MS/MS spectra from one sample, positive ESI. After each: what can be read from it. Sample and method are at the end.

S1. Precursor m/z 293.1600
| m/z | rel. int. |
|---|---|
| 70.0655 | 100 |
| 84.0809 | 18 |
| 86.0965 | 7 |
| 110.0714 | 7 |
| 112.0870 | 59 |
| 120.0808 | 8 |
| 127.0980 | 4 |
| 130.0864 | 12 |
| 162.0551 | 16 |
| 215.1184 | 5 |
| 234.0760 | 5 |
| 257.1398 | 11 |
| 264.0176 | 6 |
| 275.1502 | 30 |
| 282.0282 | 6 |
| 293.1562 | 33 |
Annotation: Formula only (level 4): C14H20N4O3, [M+H]+. Eluted at 52 s.
Assigned peaks: 70.0655: C4H8N+; 84.0809: C5H10N+; 86.0965: C5H12N+; 110.0714: C5H8N3+; 112.0870: C5H10N3+; 120.0808: C8H10N+; 127.0980: C5H11N4+; 130.0864: C6H12NO2+; 162.0551: C9H8NO2+; 215.1184: C13H15N2O+; 257.1398: C14H17N4O+; 275.1502: C14H19N4O2+

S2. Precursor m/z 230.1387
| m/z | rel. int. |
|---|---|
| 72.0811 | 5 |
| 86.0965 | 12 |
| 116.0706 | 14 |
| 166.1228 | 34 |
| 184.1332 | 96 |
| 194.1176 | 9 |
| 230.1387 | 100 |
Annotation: Composition C11H20NO4+; not identified further. Likely class: Carboxylic acids and derivatives. Confidence 1.00. Eluted at 53 s.
Assigned peaks: 72.0811: C4H10N+; 86.0965: C5H12N+; 116.0706: C5H10NO2+; 166.1228: C10H16NO+; 184.1332: C10H18NO2+; 194.1176: C11H16NO2+; 230.1387: C11H20NO4+ (precursor)

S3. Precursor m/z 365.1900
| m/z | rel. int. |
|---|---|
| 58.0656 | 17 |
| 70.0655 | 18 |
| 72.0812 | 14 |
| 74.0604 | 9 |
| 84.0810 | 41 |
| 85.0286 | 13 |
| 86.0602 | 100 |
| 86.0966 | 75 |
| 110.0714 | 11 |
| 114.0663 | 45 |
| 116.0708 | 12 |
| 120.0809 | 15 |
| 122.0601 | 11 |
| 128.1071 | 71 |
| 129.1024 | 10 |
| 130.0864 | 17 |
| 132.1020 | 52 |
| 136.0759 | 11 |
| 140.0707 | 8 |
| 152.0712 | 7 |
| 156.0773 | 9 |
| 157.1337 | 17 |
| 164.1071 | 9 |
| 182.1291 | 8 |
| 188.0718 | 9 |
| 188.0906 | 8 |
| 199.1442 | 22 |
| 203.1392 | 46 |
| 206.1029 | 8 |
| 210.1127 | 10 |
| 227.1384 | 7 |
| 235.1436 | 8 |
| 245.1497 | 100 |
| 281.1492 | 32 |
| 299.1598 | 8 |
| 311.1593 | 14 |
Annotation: Likely formula C15H28N2O8 ([M+H]+, ion C15H29N2O8+). Confidence 0.93. Eluted at 54 s.
Assigned peaks: 58.0656: C3H8N+; 70.0655: C4H8N+; 72.0812: C4H10N+; 74.0604: C3H8NO+; 84.0810: C5H10N+; 85.0286: C4H5O2+; 86.0602: C4H8NO+; 86.0966: C5H12N+; 120.0809: C8H10N+; 122.0601: C7H8NO+; 128.1071: C7H14NO+; 129.1024: C6H13N2O+; 130.0864: C6H12NO2+; 132.1020: C6H14NO2+; 136.0759: C8H10NO+; 140.0707: C7H10NO2+; 152.0712: C8H10NO2+; 157.1337: C8H17N2O+; 164.1071: C10H14NO+; 188.0718: C11H10NO2+; 199.1442: C10H19N2O2+; 203.1392: C9H19N2O3+; 206.1029: C8H16NO5+; 227.1384: C11H19N2O3+; 235.1436: C13H19N2O2+; 245.1497: C11H21N2O4+; 281.1492: C14H21N2O4+; 299.1598: C14H23N2O5+; 311.1593: C15H23N2O5+

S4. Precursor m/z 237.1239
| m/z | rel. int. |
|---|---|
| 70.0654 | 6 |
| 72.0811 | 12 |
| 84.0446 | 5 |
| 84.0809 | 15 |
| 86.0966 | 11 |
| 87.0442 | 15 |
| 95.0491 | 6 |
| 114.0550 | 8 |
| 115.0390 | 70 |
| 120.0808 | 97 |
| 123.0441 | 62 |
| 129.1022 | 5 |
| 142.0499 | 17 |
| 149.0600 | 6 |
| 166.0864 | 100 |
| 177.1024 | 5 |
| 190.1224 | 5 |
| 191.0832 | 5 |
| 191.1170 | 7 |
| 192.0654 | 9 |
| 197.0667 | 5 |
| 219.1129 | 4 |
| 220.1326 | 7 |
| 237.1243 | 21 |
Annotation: Likely formula C12H16N2O3 ([M+H]+, ion C12H17N2O3+). Confidence 0.99. Eluted at 59 s.
Assigned peaks: 70.0654: C4H8N+; 72.0811: C4H10N+; 84.0446: C4H6NO+; 84.0809: C5H10N+; 86.0966: C5H12N+; 87.0442: C4H7O2+; 95.0491: C6H7O+; 114.0550: C5H8NO2+; 115.0390: C5H7O3+; 120.0808: C8H10N+; 123.0441: C7H7O2+; 129.1022: C6H13N2O+; 142.0499: C6H8NO3+; 149.0600: C9H9O2+; 166.0864: C9H12NO2+; 177.1024: C10H13N2O+; 191.1170: C11H15N2O+; 192.0654: C10H10NO3+; 219.1129: C12H15N2O2+; 237.1243: C12H17N2O3+ (precursor)
Candidates for C12H16N2O3 [M+H]+, with the chance of each: Ala-phe, CC(N)C(=O)NC(Cc1ccccc1)C(=O)O: 0.35; beta-Ala-Phe, NCCC(=O)NC(Cc1ccccc1)C(=O)O: 0.04; something else: 0.61

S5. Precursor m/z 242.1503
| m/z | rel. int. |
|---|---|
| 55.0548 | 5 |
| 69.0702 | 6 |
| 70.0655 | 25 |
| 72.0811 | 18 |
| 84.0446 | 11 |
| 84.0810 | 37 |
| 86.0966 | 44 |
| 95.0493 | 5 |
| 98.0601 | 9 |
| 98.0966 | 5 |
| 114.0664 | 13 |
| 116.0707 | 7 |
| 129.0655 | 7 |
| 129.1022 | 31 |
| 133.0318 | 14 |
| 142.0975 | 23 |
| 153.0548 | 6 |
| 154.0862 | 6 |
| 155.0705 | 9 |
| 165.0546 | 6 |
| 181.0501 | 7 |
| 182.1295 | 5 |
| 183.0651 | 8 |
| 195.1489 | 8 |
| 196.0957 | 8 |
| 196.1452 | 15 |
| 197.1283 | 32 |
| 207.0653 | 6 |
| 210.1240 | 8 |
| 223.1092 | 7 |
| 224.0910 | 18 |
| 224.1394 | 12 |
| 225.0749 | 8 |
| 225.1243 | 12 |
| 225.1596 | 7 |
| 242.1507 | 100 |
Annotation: Best ion formula, uncertain: C11H20N3O3+. Confidence 0.78. Eluted at 60 s.
Assigned peaks: 55.0548: C4H7+; 69.0702: C5H9+; 70.0655: C4H8N+; 72.0811: C4H10N+; 84.0446: C4H6NO+; 84.0810: C5H10N+; 86.0966: C5H12N+; 95.0493: C6H7O+; 98.0601: C5H8NO+; 98.0966: C6H12N+; 114.0664: C4H8N3O+; 116.0707: C5H10NO2+; 129.0655: C5H9N2O2+; 129.1022: C6H13N2O+; 142.0975: C6H12N3O+; 153.0548: C8H9O3+; 154.0862: C8H12NO2+; 155.0705: C8H11O3+; 182.1295: C9H16N3O+; 196.0957: C10H14NO3+; 196.1452: C10H18N3O+; 197.1283: C10H17N2O2+; 210.1240: C10H16N3O2+; 224.1394: C11H18N3O2+; 225.1243: C11H17N2O3+; 242.1507: C11H20N3O3+ (precursor)

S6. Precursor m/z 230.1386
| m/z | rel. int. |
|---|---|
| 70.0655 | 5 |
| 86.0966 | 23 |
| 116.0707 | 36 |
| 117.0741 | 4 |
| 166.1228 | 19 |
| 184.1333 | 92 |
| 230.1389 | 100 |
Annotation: Likely formula C11H19NO4 ([M+H]+, ion C11H20NO4+). Confidence 0.97. Eluted at 64 s.
Assigned peaks: 70.0655: C4H8N+; 86.0966: C5H12N+; 116.0707: C5H10NO2+; 166.1228: C10H16NO+; 184.1333: C10H18NO2+; 230.1389: C11H20NO4+ (precursor)
Candidates for C11H19NO4 [M+H]+, with the chance of each: 1-(5-carboxypentyl)pyrrolidine-2-carboxylic acid, O=C(O)CCCCCN1CCCC1C(=O)O: 0.48; CC(C)CC(C(=O)O)N1CCCC1C(=O)O: 0.04; something else: 0.48

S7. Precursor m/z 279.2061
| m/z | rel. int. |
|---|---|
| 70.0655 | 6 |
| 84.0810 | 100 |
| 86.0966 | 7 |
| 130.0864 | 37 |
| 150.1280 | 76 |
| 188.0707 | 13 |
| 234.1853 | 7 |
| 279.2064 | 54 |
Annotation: Composition C16H27N2O2+; not identified further. Confidence 0.99. Eluted at 65 s.
Assigned peaks: 70.0655: C4H8N+; 84.0810: C5H10N+; 86.0966: C5H12N+; 130.0864: C6H12NO2+; 150.1280: C10H16N+; 234.1853: C15H24NO+; 279.2064: C16H27N2O2+ (precursor)

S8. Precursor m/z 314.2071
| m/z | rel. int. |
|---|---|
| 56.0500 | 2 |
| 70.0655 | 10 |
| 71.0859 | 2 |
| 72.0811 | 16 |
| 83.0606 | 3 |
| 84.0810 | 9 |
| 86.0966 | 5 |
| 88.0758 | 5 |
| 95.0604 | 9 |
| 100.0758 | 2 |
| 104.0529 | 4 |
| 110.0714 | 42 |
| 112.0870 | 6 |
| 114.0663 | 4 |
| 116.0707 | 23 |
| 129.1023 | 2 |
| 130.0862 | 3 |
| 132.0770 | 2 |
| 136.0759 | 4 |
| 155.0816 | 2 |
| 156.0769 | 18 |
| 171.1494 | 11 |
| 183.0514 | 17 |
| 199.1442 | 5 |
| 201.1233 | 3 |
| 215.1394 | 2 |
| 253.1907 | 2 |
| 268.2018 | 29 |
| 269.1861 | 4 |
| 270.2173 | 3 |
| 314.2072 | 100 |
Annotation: Composition C15H28N3O4+; not identified further. Confidence 0.99. Eluted at 65 s.
Assigned peaks: 56.0500: C3H6N+; 70.0655: C4H8N+; 71.0859: C5H11+; 72.0811: C4H10N+; 83.0606: C4H7N2+; 84.0810: C5H10N+; 86.0966: C5H12N+; 88.0758: C4H10NO+; 95.0604: C5H7N2+; 100.0758: C5H10NO+; 110.0714: C5H8N3+; 112.0870: C5H10N3+; 114.0663: C4H8N3O+; 116.0707: C5H10NO2+; 129.1023: C6H13N2O+; 130.0862: C6H12NO2+; 132.0770: C4H10N3O2+; 136.0759: C8H10NO+; 155.0816: C7H11N2O2+; 156.0769: C6H10N3O2+; 171.1494: C9H19N2O+; 199.1442: C10H19N2O2+; 201.1233: C9H17N2O3+; 215.1394: C10H19N2O3+; 253.1907: C14H25N2O2+; 268.2018: C14H26N3O2+; 269.1861: C14H25N2O3+; 270.2173: C14H28N3O2+; 314.2072: C15H28N3O4+ (precursor)

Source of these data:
Source: Homo sapiens
Acquired on: Q Exactive
Clinical group: healthy
Material: feces
Extract: ethanol-water (9:1)
Method: C18 positive ESI, Q Exactive
Title: Amerindians UrbanizationGradient
